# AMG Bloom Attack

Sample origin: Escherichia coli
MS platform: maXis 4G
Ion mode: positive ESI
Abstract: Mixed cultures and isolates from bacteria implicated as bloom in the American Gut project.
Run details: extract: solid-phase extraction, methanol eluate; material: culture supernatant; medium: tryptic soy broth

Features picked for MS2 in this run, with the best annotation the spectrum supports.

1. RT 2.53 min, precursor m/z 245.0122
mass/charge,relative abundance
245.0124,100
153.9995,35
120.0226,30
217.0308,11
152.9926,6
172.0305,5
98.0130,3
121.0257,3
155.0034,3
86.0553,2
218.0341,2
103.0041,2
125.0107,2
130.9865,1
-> No annotation.

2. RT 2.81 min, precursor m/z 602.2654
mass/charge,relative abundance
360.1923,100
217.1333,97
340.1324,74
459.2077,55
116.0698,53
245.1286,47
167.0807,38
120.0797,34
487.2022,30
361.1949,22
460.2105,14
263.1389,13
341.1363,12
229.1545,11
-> Ion C29H40N5O7S+, likely [M+H]+ of C29H39N5O7S; structure open. Class: Polypeptides.
Peak formulas, by exact mass: 116.0698 C5H10NO2+ | 120.0797 C8H10N+ | 167.0807 C8H11N2O2+ | 229.1545 C14H19N3+• | 340.1324 C20H22NO2S+
Chance of each structure for C29H39N5O7S [M+H]+: 21% CSCCC(NC(=O)C1CCC(=O)N1)C(=O)N1CCCC1C(=O)NC(Cc1ccccc1)C(=O)N1CCCC1C(=O)O (in silico) | 79% not listed

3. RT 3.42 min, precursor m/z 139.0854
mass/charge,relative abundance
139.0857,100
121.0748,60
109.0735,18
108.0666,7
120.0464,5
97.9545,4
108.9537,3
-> Ion C7H11N2O+, likely [M+H]+ of C7H10N2O; structure open.
Peak formulas, by exact mass: 108.0666 C6H8N2+• | 121.0748 C7H9N2+ (H2O lost) | 139.0857 C7H11N2O+ precursor
Chance of each structure for C7H10N2O [M+H]+: 23% 2-(3-methylpyrazin-2-yl)ethanol, Cc1nccnc1CCO | 21% 2-(6-methylpyrazin-2-yl)ethanol, Cc1cncc(CCO)n1 | 5% 2-(5-methylpyrazin-2-yl)ethanol, Cc1cnc(CCO)cn1 | 3% 3-(2-methyl-1H-imidazol-5-yl)prop-2-en-1-ol, Cc1ncc(C=CCO)[nH]1 | 48% not listed

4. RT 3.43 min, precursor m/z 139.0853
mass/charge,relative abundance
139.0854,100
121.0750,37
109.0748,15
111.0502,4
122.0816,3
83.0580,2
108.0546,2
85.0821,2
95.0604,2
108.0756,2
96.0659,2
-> Ion C7H11N2O+, likely [M+H]+ of C7H10N2O; structure open.
Peak formulas, by exact mass: 95.0604 C5H7N2+ (C2H4O lost) | 109.0748 C6H9N2+ (CH2O lost) | 121.0750 C7H9N2+ (H2O lost) | 139.0854 C7H11N2O+ precursor
Chance of each structure for C7H10N2O [M+H]+: 23% 2-(3-methylpyrazin-2-yl)ethanol, Cc1nccnc1CCO | 21% 2-(6-methylpyrazin-2-yl)ethanol, Cc1cncc(CCO)n1 | 5% 2-(5-methylpyrazin-2-yl)ethanol, Cc1cnc(CCO)cn1 | 3% 3-(2-methyl-1H-imidazol-5-yl)prop-2-en-1-ol, Cc1ncc(C=CCO)[nH]1 | 48% not listed

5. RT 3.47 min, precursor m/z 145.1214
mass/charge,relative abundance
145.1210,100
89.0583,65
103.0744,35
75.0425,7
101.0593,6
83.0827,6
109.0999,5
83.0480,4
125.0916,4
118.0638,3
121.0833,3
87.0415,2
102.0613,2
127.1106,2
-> Ion C8H17O2+, likely [M+H]+ of C8H16O2; structure open. Class: Fatty Acyls.
Peak formulas, by exact mass: 75.0425 C3H7O2+ (C5H10 lost) | 83.0480 C5H7O+ (C3H10O lost) | 101.0593 C5H9O2+ (C3H8 lost) | 103.0744 C5H11O2+ (C3H6 lost) | 109.0999 C8H13+ (2 H2O lost) | 145.1210 C8H17O2+ precursor
Chance of each structure for C8H16O2 [M+H]+: 23% octanoate, CCCCCCCC(=O)O | 5% 6-Methylheptanoic acid, CC(C)CCCCC(=O)O | 4% Methyl heptanoate, CCCCCCC(=O)OC | 68% not listed

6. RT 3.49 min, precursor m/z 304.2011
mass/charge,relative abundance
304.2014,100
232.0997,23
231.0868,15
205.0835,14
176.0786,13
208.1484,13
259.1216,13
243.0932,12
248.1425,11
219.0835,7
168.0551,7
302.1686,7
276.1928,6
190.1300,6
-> Not annotated.

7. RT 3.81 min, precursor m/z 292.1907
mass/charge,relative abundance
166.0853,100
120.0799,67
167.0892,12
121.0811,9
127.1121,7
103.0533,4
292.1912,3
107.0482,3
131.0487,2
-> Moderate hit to Phe-C8:0, CCCCCCCC(=O)NC(Cc1ccccc1)C(=O)O; C17H25NO3 as [M+H]+. The formula is firmer than the structure.
Peak formulas, by exact mass: 103.0533 C8H7+ | 107.0482 C7H7O+ | 120.0799 C8H10N+ | 131.0487 C9H7O+ | 166.0853 C9H12NO2+ | 292.1912 C17H26NO3+ precursor

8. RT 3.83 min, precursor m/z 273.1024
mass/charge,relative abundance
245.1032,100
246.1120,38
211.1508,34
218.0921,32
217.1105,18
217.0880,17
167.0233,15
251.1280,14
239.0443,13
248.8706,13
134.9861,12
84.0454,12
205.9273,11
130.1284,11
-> Unknown.

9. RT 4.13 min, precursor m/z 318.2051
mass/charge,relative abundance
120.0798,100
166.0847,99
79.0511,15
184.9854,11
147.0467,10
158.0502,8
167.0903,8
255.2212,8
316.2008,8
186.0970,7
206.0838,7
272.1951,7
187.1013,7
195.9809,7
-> Ion formula C19H28NO3+; adduct and structure open. Class: Carboxylic acids and derivatives.
Peak formulas, by exact mass: 120.0798 C8H10N+ | 166.0847 C9H12NO2+

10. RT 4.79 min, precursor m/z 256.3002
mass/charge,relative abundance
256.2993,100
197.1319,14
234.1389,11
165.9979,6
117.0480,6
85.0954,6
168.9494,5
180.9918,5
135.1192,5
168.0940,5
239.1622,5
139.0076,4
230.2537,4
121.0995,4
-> No annotation.

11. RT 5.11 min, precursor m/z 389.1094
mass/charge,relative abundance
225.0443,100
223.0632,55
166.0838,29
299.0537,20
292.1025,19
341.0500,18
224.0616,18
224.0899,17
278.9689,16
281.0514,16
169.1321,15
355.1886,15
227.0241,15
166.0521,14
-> Unknown.

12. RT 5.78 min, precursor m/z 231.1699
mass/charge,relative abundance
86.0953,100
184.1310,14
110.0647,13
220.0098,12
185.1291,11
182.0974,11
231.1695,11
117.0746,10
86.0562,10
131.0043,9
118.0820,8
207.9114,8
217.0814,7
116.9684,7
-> Ion C11H23N2O3+, likely [M+H]+ of C11H22N2O3; structure open.
Peak formulas, by exact mass: 86.0953 C5H12N+ | 184.1310 C10H18NO2+ (CH5NO lost) | 231.1695 C11H23N2O3+ precursor
Chance of each structure for C11H22N2O3 [M+H]+: 13% Leucylvaline, CC(C)CC(N)C(=O)NC(C(=O)O)C(C)C | 87% not listed
